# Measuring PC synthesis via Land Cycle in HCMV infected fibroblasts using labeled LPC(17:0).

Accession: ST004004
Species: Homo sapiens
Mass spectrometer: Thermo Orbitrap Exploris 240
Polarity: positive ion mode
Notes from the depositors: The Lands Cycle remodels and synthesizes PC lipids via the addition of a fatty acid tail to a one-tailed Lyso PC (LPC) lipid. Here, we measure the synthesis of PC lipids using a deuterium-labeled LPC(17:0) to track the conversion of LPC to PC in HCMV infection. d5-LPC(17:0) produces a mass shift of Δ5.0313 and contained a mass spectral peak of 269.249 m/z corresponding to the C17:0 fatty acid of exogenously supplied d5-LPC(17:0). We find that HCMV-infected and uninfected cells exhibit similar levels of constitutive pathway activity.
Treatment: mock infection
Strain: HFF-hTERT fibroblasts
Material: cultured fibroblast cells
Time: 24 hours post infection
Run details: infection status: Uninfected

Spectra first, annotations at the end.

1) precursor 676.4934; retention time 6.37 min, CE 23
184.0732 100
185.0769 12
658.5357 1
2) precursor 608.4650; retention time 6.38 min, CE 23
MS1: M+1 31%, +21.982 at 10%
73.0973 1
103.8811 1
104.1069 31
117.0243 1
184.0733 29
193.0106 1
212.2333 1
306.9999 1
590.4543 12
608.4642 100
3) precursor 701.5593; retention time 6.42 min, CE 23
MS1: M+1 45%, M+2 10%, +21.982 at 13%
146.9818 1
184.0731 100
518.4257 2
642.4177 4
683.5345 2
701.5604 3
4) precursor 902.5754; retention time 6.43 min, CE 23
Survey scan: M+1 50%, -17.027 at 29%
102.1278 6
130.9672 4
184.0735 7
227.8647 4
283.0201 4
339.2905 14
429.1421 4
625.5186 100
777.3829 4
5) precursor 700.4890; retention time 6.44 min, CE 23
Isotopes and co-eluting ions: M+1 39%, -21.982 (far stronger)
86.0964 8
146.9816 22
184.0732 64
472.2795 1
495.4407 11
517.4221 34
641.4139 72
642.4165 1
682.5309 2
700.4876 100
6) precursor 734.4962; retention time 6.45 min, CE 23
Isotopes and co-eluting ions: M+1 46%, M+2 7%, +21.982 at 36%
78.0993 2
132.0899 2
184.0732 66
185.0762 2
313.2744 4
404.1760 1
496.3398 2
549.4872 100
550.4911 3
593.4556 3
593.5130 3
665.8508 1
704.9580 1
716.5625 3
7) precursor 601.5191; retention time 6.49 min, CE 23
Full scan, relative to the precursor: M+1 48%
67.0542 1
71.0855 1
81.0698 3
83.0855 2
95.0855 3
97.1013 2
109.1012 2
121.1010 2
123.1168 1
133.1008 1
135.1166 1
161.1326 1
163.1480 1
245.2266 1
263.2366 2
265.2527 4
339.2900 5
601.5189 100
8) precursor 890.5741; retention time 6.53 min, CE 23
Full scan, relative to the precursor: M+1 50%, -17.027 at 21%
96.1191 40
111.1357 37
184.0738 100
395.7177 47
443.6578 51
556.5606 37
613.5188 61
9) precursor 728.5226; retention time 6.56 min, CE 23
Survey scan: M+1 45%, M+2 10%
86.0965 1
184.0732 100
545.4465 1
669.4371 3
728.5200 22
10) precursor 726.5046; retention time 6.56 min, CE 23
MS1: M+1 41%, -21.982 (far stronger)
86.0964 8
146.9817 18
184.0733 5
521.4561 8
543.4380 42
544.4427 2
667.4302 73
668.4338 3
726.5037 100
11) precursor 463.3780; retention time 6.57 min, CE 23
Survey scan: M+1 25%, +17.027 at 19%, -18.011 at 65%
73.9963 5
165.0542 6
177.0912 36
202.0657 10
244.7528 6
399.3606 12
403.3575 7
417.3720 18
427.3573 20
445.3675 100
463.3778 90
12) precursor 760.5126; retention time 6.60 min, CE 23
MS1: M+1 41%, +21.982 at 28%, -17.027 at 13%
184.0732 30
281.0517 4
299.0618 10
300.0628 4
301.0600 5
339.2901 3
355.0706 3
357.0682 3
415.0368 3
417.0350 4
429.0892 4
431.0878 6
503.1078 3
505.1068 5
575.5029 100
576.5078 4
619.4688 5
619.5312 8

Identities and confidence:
1 (676.4934): [M+H]+ of PC 28:1, C36H70NO8P.
Assigned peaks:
m/z 184.0732 C5H15NO4P+
2 (608.4650): Level 3: LPC 24:0 | C32H66NO7P | [M+H]+.
Assigned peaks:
m/z 104.1069 C5H14NO+
m/z 184.0733 C5H15NO4P+
m/z 590.4543 C32H65NO6P+ (loss of H2O)
m/z 608.4642 precursor
3 (701.5593): SM 34:2;O2, C39H77N2O6P, [M+H]+; sphingomyelin by its class-specific fragments. Sum composition; the individual chains are not resolved.
Assigned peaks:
m/z 184.0731 C5H15NO4P+
m/z 701.5604 precursor
4 (902.5754): Level 3: PI 38:5 | C47H81O13P | [M+NH4]+.
Assigned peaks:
m/z 102.1278 C6H16N+
m/z 625.5186 C41H69O4+
5 (700.4890): Likely formula C36H72NO8P ([M+Na]+, ion C36H72NNaO8P+). Likely class: Glycerophospholipids. Estimated probability 0.99.
Assigned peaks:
m/z 86.0964 C5H12N+
m/z 146.9816 C2H5NaO4P+
m/z 495.4407 C31H59O4+
m/z 517.4221 C31H58NaO4+ (loss of C5H14NO4P)
m/z 641.4139 C33H63NaO8P+ (loss of C3H9N)
m/z 700.4876 precursor
6 (734.4962): PS 32:1, C38H72NO10P, [M+H]+; phosphatidylserine by its class-specific fragments.
Assigned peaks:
m/z 549.4872 C35H65O4+ (loss of C3H8NO6P)
7 (601.5191): Composition C39H69O4+; not identified further. Likely class: Glycerolipids.
Assigned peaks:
m/z 67.0542 C5H7+
m/z 71.0855 C5H11+
m/z 81.0698 C6H9+
m/z 83.0855 C6H11+
m/z 95.0855 C7H11+
m/z 97.1013 C7H13+
m/z 109.1012 C8H13+
m/z 121.1010 C9H13+
m/z 123.1168 C9H15+
m/z 133.1008 C10H13+
m/z 135.1166 C10H15+
m/z 161.1326 C12H17+
m/z 163.1480 C12H19+
m/z 245.2266 C18H29+
m/z 263.2366 C18H31O+
m/z 265.2527 C18H33O+
m/z 339.2900 C21H39O3+
m/z 601.5189 precursor
8 (890.5741): Formula only (level 4): ion C46H85NO13P+; adduct uncertain.
Assigned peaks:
m/z 184.0738 C5H15NO4P+
m/z 613.5188 C40H69O4+
9 (728.5226): [M+H]+ of PC 32:3, C40H74NO8P.
Assigned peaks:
m/z 184.0732 C5H15NO4P+
m/z 728.5200 precursor
10 (726.5046): Composition C38H74NNaO8P+; not identified further. Likely class: Glycerophospholipids.
Assigned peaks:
m/z 86.0964 C5H12N+
m/z 146.9817 C2H5NaO4P+
m/z 521.4561 C33H61O4+
m/z 543.4380 C33H60NaO4+ (loss of C5H14NO4P)
m/z 667.4302 C35H65NaO8P+ (loss of C3H9N)
m/z 726.5037 precursor
11 (463.3780): Likely formula C29H50O4 ([M+H]+, ion C29H51O4+).
Assigned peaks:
m/z 165.0542 C9H9O3+
m/z 177.0912 C11H13O2+
m/z 403.3575 C27H47O2+ (loss of C2H4O2)
m/z 417.3720 C28H49O2+ (loss of CH2O2)
m/z 427.3573 C29H47O2+ (loss of 2 H2O)
m/z 445.3675 C29H49O3+ (loss of H2O)
m/z 463.3778 precursor
Possible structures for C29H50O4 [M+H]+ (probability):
12% CC1=C(C)C(=O)C2(CCC(C)(O)CCCC(C)CCCC(C)CCCC(C)C)OC2(C)C1=O
11% Alpha-Tocospiro A, CC(=O)C1(O)C(C)=C(C)C(=O)C12CCC(C)(CCCC(C)CCCC(C)CCCC(C)C)O2
11% CC1=C(CCC(C)(O)CCCC(C)CCCC(C)CCCC(C)C)C(=O)C2(C)OC2(C)C1=O
5% CC(=O)C12OC(C)(CCCC(C)CCCC(C)CCCC(C)C)CCC1(O)C(=O)C(C)=C2C
3% CC1=C2CCC(C)(CCCC(C)CCCC(C)CCCC(C)C)OC23OC3(C)C(C)(O)C1=O
58% other
12 (760.5126): Fragments are those of a phosphatidylserine. Mass fits PS 34:2, C40H74NO10P, as [M+H]+. Only the total of carbons and double bonds is known.
Assigned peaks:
m/z 575.5029 C37H67O4+ (loss of C3H8NO6P)
m/z 619.4688 C34H68O7P+ (loss of C6H7NO3)
